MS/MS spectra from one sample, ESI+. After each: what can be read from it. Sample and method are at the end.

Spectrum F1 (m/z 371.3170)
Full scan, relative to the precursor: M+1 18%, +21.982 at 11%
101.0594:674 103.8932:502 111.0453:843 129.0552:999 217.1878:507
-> The ion is C22H43O4+. Estimated probability 0.98. Retention 2.3 min. Collision energy 30.
Peak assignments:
101.0594 = C5H9O2+
111.0453 = C6H7O2+
129.0552 = C6H9O3+

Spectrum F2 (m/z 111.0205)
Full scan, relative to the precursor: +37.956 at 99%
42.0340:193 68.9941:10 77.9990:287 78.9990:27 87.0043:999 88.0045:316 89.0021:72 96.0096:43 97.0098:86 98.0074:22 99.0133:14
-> Unknown. Retention 2.5 min. Collision energy 30.

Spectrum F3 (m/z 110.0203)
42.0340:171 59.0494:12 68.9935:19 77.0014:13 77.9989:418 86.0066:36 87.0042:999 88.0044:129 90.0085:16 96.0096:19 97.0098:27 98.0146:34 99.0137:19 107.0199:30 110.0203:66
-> Not annotated. Retention 2.6 min. Collision energy 30.

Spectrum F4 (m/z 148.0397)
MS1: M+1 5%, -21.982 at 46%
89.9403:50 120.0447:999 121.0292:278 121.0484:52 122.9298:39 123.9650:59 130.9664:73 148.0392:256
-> The ion is C8H6NO2+. Estimated probability 0.98. Retention 2.9 min. Collision energy 30.
Structure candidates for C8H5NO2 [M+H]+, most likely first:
Isatin, O=C1C(O)=Nc2ccccc21, p=16%
not listed, p=84%
Peak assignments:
120.0447 = C7H6NO+ (loss of CO)
121.0292 = C7H5O2+ (loss of HCN)
148.0392 = C8H6NO2+ precursor

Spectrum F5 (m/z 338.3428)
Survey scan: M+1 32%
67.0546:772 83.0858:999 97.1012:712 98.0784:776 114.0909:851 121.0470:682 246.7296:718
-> The ion is C22H44NO+. Estimated probability 0.95. Retention 3.1 min. Collision energy 30.
Peak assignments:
67.0546 = C5H7+
83.0858 = C6H11+
97.1012 = C7H13+
114.0909 = C6H12NO+

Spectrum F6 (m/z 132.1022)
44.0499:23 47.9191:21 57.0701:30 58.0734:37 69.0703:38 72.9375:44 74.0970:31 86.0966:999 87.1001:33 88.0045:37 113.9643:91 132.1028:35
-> Likely formula C6H13NO2 ([M+H]+, ion C6H14NO2+). Estimated probability 0.97. Retention 3.2 min. Collision energy 30.
Structure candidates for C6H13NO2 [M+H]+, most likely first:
Leucine, CC(C)CC(N)C(=O)O, p=48%
Isoleucine, CCC(C)C(N)C(=O)O, p=6%
not listed, p=46%
Peak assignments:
86.0966 = C5H12N+ (loss of CH2O2)
132.1028 = C6H14NO2+ precursor

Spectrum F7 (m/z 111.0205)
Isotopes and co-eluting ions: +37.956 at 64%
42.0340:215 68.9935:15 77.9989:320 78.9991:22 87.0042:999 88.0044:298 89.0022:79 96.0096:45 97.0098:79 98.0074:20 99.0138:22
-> Not annotated. Retention 3.4 min. Collision energy 30.

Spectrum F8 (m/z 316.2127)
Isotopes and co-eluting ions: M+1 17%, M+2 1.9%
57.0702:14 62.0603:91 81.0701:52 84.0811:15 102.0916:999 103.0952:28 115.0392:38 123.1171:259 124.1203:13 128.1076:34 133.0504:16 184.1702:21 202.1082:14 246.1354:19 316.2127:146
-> Likely formula C16H29NO5 ([M+H]+, ion C16H30NO5+). Estimated probability 0.91. Retention 3.4 min. Collision energy 30.
Structure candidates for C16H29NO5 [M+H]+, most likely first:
COC(=O)CCC(=O)OCCN1C(C)(C)CC(O)CC1(C)C, p=11%
CC1(C)CC(OC(=O)CCCC(=O)O)CC(C)(C)N1CCO (in silico), p=3%
COC(=O)CCC(=O)OC1CC(C)(C)N(CCO)C(C)(C)C1 (in silico), p=3%
not listed, p=83%
Peak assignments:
62.0603 = C2H8NO+
81.0701 = C6H9+
102.0916 = C5H12NO+
123.1171 = C9H15+
316.2127 = C16H30NO5+ precursor

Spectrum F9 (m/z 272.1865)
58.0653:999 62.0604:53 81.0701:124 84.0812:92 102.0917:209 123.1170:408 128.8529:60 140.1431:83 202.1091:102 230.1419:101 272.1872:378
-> Likely formula C14H25NO4 ([M+H]+, ion C14H26NO4+). Class: Fatty Acyls. Estimated probability 0.95. Retention 3.5 min. Collision energy 30.
Structure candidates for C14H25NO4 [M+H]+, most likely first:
COC(=O)CCC(=O)OC1CC(C)(C)NC(C)(C)C1, p=25%
CC1(C)CC(OC(=O)CCCC(=O)O)CC(C)(C)N1, p=23%
CC(CC(=O)OC1CC(C)(C)NC(C)(C)C1)C(=O)O, p=4%
not listed, p=48%
Peak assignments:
58.0653 = C3H8N+
62.0604 = C2H8NO+
81.0701 = C6H9+
84.0812 = C5H10N+
102.0917 = C5H12NO+
123.1170 = C9H15+
140.1431 = C9H18N+
272.1872 = C14H26NO4+ precursor

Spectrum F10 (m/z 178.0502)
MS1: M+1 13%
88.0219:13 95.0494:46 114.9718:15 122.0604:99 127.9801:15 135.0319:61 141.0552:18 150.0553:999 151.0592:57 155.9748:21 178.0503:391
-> The ion is C9H8NO3+. Estimated probability 1.00. Retention 3.6 min. Collision energy 30.
Peak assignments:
95.0494 = C6H7O+ (loss of C3HNO2)
122.0604 = C7H8NO+ (loss of C2O2)
150.0553 = C8H8NO2+ (loss of CO)
178.0503 = C9H8NO3+ precursor

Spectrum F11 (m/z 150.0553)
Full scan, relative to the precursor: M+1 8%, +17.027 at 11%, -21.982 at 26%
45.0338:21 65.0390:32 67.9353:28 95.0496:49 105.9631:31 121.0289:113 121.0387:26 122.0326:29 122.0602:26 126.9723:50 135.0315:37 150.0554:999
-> The ion is C8H8NO2+. Possibly formed in the source. Estimated probability 0.93. Retention 3.6 min. Collision energy 30.
Peak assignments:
45.0338 = C2H5O+
65.0390 = C5H5+ (loss of C3H3NO2)
95.0496 = C6H7O+ (loss of C2HNO)
121.0289 = C7H5O2+ (loss of CH3N)
122.0602 = C7H8NO+ (loss of CO)
135.0315 = C7H5NO2+•
150.0554 = C8H8NO2+ precursor

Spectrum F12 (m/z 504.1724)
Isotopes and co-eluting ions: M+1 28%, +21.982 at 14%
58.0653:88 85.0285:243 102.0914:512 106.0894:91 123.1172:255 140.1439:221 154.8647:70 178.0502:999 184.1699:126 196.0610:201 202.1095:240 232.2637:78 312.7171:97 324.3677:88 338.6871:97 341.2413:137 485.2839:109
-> Likely formula C21H29NO13 ([M+H]+, ion C21H30NO13+). Estimated probability 0.95. Retention 3.6 min. Collision energy 30.
Peak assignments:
58.0653 = C3H8N+
85.0285 = C4H5O2+
102.0914 = C5H12NO+
123.1172 = C9H15+
140.1439 = C9H18N+
178.0502 = C9H8NO3+
184.1699 = C11H22NO+
196.0610 = C9H10NO4+

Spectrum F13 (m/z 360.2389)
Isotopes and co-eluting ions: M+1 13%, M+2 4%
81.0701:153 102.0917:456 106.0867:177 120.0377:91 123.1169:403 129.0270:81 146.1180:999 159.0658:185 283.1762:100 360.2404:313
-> Likely formula C18H33NO6 ([M+H]+, ion C18H34NO6+). Estimated probability 0.97. Retention 3.7 min. Collision energy 30.
Structure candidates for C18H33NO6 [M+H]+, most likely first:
COC(=O)CCC(=O)OC1CC(C)(C)N(OCC(C)(C)O)C(C)(C)C1, p=4%
CC(C)(O)CON1C(C)(C)CC(OC(=O)CCCC(=O)O)CC1(C)C, p=3%
CC1(C)CC(O)CC(C)(C)N1CCOCCOC(=O)CCCC(=O)O (in silico), p=3%
not listed, p=90%
Peak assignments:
81.0701 = C6H9+
102.0917 = C5H12NO+
106.0867 = C4H12NO2+
123.1169 = C9H15+
146.1180 = C7H16NO2+
159.0658 = C7H11O4+
360.2404 = C18H34NO6+ precursor

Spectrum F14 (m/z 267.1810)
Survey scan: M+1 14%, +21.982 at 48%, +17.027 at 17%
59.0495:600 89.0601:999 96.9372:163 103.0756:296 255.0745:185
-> The ion is C12H27O6+. Class: Organooxygen compounds. Estimated probability 0.98. Retention 3.7 min. Collision energy 30.
Structure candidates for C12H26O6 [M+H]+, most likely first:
2,5,8,11,14,17-Hexaoxaoctadecane, COCCOCCOCCOCCOCCOC, p=12%
1,2,3,4,5,6-hexamethoxyhexane, COCC(OC)C(OC)C(OC)C(COC)OC, p=6%
not listed, p=82%
Peak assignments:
59.0495 = C3H7O+
89.0601 = C4H9O2+
103.0756 = C5H11O2+

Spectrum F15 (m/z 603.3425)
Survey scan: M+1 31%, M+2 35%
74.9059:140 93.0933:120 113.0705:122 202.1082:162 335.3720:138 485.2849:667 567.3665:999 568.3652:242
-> No annotation. Retention 3.8 min. Collision energy 30.

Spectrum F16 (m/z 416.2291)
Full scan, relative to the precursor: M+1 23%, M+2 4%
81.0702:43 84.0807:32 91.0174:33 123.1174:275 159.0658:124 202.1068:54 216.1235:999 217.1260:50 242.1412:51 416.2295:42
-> Tentative composition C20H34NO8+. Estimated probability 0.81. Retention 3.8 min. Collision energy 30.
Peak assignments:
81.0702 = C6H9+
123.1174 = C9H15+
159.0658 = C7H11O4+
216.1235 = C10H18NO4+
416.2295 = C20H34NO8+ precursor

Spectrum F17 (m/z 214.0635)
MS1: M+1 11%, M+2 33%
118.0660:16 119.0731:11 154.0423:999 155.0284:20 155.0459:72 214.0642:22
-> Likely formula C10H12ClNO2 ([M+H]+, ion C10H13ClNO2+). Estimated probability 1.00. Retention 3.8 min. Collision energy 30.
Peak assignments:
154.0423 = C8H9ClN+ (loss of C2H4O2)
214.0642 = C10H13ClNO2+ precursor

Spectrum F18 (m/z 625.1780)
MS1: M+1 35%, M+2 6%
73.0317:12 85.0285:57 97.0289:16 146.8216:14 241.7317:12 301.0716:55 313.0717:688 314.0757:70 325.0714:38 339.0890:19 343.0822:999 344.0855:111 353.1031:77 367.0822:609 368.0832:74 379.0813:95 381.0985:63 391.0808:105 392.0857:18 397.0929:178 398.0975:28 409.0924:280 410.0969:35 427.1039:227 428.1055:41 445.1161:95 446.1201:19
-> The ion is C28H33O16+. Estimated probability 1.00. Retention 3.9 min. Collision energy 30.
Peak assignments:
85.0285 = C4H5O2+
301.0716 = C16H13O6+
313.0717 = C17H13O6+
343.0822 = C18H15O7+
353.1031 = C20H17O6+
367.0822 = C20H15O7+
381.0985 = C21H17O7+
397.0929 = C21H17O8+
427.1039 = C22H19O9+

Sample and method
Acquired on: Thermo Orbitrap Exploris 120
Method: positive ion mode
Group: thermophile
Strain: isolate BR2
Material: sterilized milk culture
Treatment: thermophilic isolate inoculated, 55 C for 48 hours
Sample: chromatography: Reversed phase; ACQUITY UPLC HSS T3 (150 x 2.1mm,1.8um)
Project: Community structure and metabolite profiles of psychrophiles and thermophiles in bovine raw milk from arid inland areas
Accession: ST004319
